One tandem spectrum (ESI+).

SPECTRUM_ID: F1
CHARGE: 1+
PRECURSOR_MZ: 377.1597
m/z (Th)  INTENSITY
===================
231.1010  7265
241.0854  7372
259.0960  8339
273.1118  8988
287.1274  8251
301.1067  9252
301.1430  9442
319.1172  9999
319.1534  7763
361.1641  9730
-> Main product ions: 319.1172 C17H19O6+, 301.1430 C18H21O4+. The ion is C20H25O7+. RT 363 s.

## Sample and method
Acquired on: Orbitrap Fusion Lumos
Preparation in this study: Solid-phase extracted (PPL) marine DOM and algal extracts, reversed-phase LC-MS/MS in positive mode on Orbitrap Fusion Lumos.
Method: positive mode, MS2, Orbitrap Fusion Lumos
Material: algal extract mixed with marine dissolved organic matter
Project: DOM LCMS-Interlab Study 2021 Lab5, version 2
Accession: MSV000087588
